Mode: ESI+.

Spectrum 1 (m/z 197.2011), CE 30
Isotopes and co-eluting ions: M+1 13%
large, 10-100%: 71.0863 [C5H11+] 98.0969 [C6H12N+ (loss of C6H13N)] 100.1124 [C6H14N+ (loss of C6H11N)] 197.2011 [C12H25N2+ (precursor)]
small, 0-10%: 57.0704 [C4H9+] 83.0862 [C6H11+] 92.1001 95.0859 [C7H11+] 125.9850 127.1231 [C7H15N2+ (loss of C5H10)] 128.0007 139.0756 141.1391 [C8H17N2+ (loss of C4H8)] 143.9949 147.0801 155.9947 174.0058 181.1580
Annotation: Composition C12H25N2+; not identified further. Retention 147 s.

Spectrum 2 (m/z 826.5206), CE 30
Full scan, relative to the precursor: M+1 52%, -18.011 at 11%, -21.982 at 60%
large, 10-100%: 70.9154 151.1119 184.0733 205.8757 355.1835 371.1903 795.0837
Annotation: No annotation. Retention 148 s.

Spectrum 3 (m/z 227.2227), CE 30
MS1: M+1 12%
large, 10-100%: 82.0657 [C5H8N+] 84.0814 [C5H10N+] 96.0812 [C6H10N+] 127.1230 [C7H15N2+] 139.1229 [C8H15N2+ (loss of C4H12N2)] 143.1543 [C8H19N2+ (loss of C4H8N2)] 149.0232 227.2222 [C12H27N4+ (precursor)]
small, 0-10%: 58.0659 [C3H8N+] 72.0813 86.0969 [C5H12N+] 110.0965 129.1386 141.1387 [C8H17N2+ (loss of C4H10N2)] 153.1382 [C9H17N2+ (loss of C3H10N2)] 210.1965
Annotation: C12H27N4+; most likely C12H26N4 as [M+H]+. No structure assigned. Retention 148 s.
Chance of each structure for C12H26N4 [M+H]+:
- 1,5,9,13-tetrazacyclohexadec-13-ene, C1=NCCCNCCCNCCCNCC1: 28%
- 2-[4-(1,3-diazinan-2-yl)butyl]-1,3-diazinane, C1CNC(CCCCC2NCCCN2)NC1: 6%
- 1,4,8,11-tetrazabicyclo[6.6.2]hexadecane, C1CNCCN2CCCNCCN(C1)CC2: 5%
- 1-[4-(1,3-diazinan-2-yl)butyl]-1,3-diazinane, C1CNC(CCCCN2CCCNC2)NC1: 3%
- none of these: 58%

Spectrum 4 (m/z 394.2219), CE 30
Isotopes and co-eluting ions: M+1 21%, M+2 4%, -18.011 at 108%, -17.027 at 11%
large, 10-100%: 135.0805 [C9H11O+] 209.1170 [C12H17O3+ (piece *C(C)(C)c1ccc(OCC(O)CO)cc1)]
small, 0-10%: 92.1026 150.0264 151.0282 209.0965 [C15H13O+]
Annotation: Bisphenol A bis(2,3-dihydroxypropyl) ether, CC(C)(c1ccc(OCC(O)CO)cc1)c1ccc(OCC(O)CO)cc1; C21H28O6, [M+NH4]+. No standard was run. Class: Benzene and substituted derivatives. Retention 149 s.
Chance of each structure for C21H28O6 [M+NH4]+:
- Bisphenol A bis(2,3-dihydroxypropyl) ether, CC(C)(c1ccc(OCC(O)CO)cc1)c1ccc(OCC(O)CO)cc1: 93%
- none of these: 7%

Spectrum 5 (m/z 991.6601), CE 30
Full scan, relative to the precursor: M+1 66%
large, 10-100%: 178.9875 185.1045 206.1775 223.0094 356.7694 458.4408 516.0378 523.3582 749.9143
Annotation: No confident match or formula. Retention 150 s.

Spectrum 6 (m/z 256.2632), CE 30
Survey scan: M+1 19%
large, 10-100%: 88.0761 [C4H10NO+] 256.2627 [C16H34NO+ (precursor)]
small, 0-10%: 87.8644 102.0914 [C5H12NO+]
Annotation: Composition C16H34NO+; not identified further. May be an in-source fragment. Retention 151 s.

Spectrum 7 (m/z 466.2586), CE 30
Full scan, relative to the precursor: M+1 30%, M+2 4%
large, 10-100%: 73.0649 [C4H9O+] 91.0546 [C7H7+] 135.0805 [C9H11O+] 191.1065 [C12H15O2+] 209.1175 [C12H17O3+] 219.9472 241.9188
Annotation: C28H36NO5+; most likely C28H32O5 as [M+NH4]+. No structure assigned. Class: Benzene and substituted derivatives. Retention 152 s.
Chance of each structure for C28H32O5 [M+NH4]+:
- CC(C)(c1ccc(OCC(O)COCc2ccccc2)cc1)c1ccc(OCC2CO2)cc1 (in silico): 19%
- none of these: 81%

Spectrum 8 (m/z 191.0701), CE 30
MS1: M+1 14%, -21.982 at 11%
large, 10-100%: 149.0233 [C8H5O3+ (loss of C3H6)]
small, 0-10%: 135.0804 [C9H11O+ (loss of C2O2)]
Annotation: Composition C11H11O3+; not identified further. Retention 155 s.

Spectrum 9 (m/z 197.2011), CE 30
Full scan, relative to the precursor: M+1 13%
large, 10-100%: 71.0863 [C5H11+] 98.0968 [C6H12N+ (loss of C6H13N)] 100.1124 [C6H14N+ (loss of C6H11N)] 197.2011 [C12H25N2+ (precursor)]
small, 0-10%: 59.9647 83.0862 [C6H11+] 125.9852 127.1230 [C7H15N2+ (loss of C5H10)] 128.0007 137.0965 146.0107 155.9954 174.0050
Annotation: Composition C12H25N2+; not identified further. Retention 156 s.

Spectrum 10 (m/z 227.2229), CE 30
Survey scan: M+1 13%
large, 10-100%: 82.0658 [C5H8N+] 84.0814 [C5H10N+] 96.0813 [C6H10N+] 127.1231 [C7H15N2+] 139.1230 [C8H15N2+ (loss of C4H12N2)] 143.1543 [C8H19N2+ (loss of C4H8N2)] 227.2229 [C12H27N4+ (precursor)]
small, 0-10%: 58.0660 [C3H8N+] 72.0816 86.0970 [C5H12N+] 98.0970 110.0967 [C7H12N+] 141.1387 [C8H17N2+ (loss of C4H10N2)] 149.0233 153.1389 [C9H17N2+ (loss of C3H10N2)]
Annotation: C12H27N4+; most likely C12H26N4 as [M+H]+. No structure assigned. Retention 157 s.
Chance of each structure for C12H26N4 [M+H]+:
- 1,5,9,13-tetrazacyclohexadec-13-ene, C1=NCCCNCCCNCCCNCC1: 28%
- 2-[4-(1,3-diazinan-2-yl)butyl]-1,3-diazinane, C1CNC(CCCCC2NCCCN2)NC1: 6%
- 1,4,8,11-tetrazabicyclo[6.6.2]hexadecane, C1CNCCN2CCCNCCN(C1)CC2: 5%
- 1-[4-(1,3-diazinan-2-yl)butyl]-1,3-diazinane, C1CNC(CCCCN2CCCNC2)NC1: 3%
- none of these: 58%

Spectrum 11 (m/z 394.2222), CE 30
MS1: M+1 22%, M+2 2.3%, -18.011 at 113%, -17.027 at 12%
large, 10-100%: 135.0804 [C9H11O+] 209.1170 [C12H17O3+ (piece *C(C)(C)c1ccc(OCC(O)CO)cc1)]
small, 0-10%: 92.1012 209.0968 [C15H13O+]
Annotation: Bisphenol A bis(2,3-dihydroxypropyl) ether, CC(C)(c1ccc(OCC(O)CO)cc1)c1ccc(OCC(O)CO)cc1; C21H28O6, [M+NH4]+. No standard was run. Class: Benzene and substituted derivatives. Retention 158 s.
Chance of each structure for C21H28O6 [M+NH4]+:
- Bisphenol A bis(2,3-dihydroxypropyl) ether, CC(C)(c1ccc(OCC(O)CO)cc1)c1ccc(OCC(O)CO)cc1: 93%
- none of these: 7%

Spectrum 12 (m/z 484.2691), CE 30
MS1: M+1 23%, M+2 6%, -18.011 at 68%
large, 10-100%: 91.0545 [C7H7+] 92.1050 135.0804 [C9H11O+] 209.1172 [C12H17O3+]
small, 0-10%: 59.0613 59.9871 112.8712 187.7990 240.0363
Annotation: C28H38NO6+; most likely C28H34O6 as [M+NH4]+. No structure assigned. Class: Benzene and substituted derivatives. Retention 160 s.
Chance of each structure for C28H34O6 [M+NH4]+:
- CC(C)(c1ccc(OCC(O)CO)cc1)c1ccc(OCC(O)COCc2ccccc2)cc1 (in silico): 22%
- none of these: 78%

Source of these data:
Organism or sample type: Homo sapiens
Acquired on: Thermo Q Exactive Orbitrap
Study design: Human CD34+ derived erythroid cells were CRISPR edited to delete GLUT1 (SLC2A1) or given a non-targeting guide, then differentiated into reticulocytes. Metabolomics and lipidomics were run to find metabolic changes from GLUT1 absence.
Extract: MeOH:MeCN:H2O (5:3:2)
Material: cultured CD34+-derived reticulocytes
Method: lipidomics, positive mode
Project: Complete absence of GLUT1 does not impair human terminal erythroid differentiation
